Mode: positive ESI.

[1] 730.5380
strong (>30%): 184.0755 [C12H10NO+]
medium (5-30%): 589.5196 [C38H69O4+] 185.0780 125.0025 86.0989
weak (<5%): 95.0883 81.0728
What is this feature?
Ion formula C40H77NO8P+; adduct and structure open. Class: Glycerophospholipids. Retention time: 6.0 min.

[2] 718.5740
strong (>30%): 184.0760 [C12H10NO+]
medium (5-30%): 185.0788 125.0023 86.0989
weak (<5%): 718.5797 [precursor]
What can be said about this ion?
Ion C40H81NO7P+, likely [M+H]+ of C40H80NO7P; structure open. Class: Glycerophospholipids. Retention time: 6.6 min.

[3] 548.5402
strong (>30%): 264.2720 236.2396 [C16H30N+] 82.0689
medium (5-30%): 299.3497 298.3512 296.2993 282.2799 [C18H36NO+] 265.2732 254.2462 252.2876 250.2586 237.2442 226.2330 209.2098 208.2087 171.0228 111.0813 [C7H11O+] 96.0818 [C6H10N+] 95.0902 95.0754 94.0672 93.0729 83.0905 81.0737 81.0591
weak (<5%): 309.3326 95.0508 81.0249
What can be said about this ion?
Level 3: Cer 36:1;O2 | C36H71NO3 | [M+H-H2O]+. Retention time: 6.5 min.

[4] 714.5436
strong (>30%): 577.5187 [C37H69O4+] 308.2971 [C20H38NO+] 184.0754 [C12H10NO+] 95.0891 81.0723
medium (5-30%): 578.5231 339.2891 [C21H39O3+] 337.2756 [C21H37O3+] 282.2816 [C18H36NO+] 185.0768 135.1205 133.1055 125.0035 123.1186 121.1027 [C9H13+] 109.1031 107.0877 97.1032 96.0911 93.0718 86.0996 85.1031 83.0873 79.0560
weak (<5%): 338.2820 [C17H41NO3P+] 239.2390 [C16H31O+] 104.1087 87.0446 [C4H7O2+]
What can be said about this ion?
Level 3: PC O-32:3 | C40H76NO7P | [M+H]+. Retention time: 6.2 min.

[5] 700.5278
strong (>30%): 337.2751 [C21H37O3+] 184.0752 [C12H10NO+]
medium (5-30%): 700.5198 364.2593 [C18H39NO4P+] 338.2797 311.2589 [C19H35O3+] 279.2700 [C19H35O+] 266.2867 [C18H36N+] 155.0137 125.0026 121.1032 107.0870 [C8H11+] 97.1036 95.0881 93.0731 86.0997 83.0880 81.0730 79.0574
weak (<5%): 313.2776 306.2795 [C20H36NO+] 109.1038 97.0670 95.0514 91.0576
What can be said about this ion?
Tentative composition C39H75NO7P+. Retention time: 6.0 min.

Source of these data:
Instrument: maXis
Run type: pooled QC
Project: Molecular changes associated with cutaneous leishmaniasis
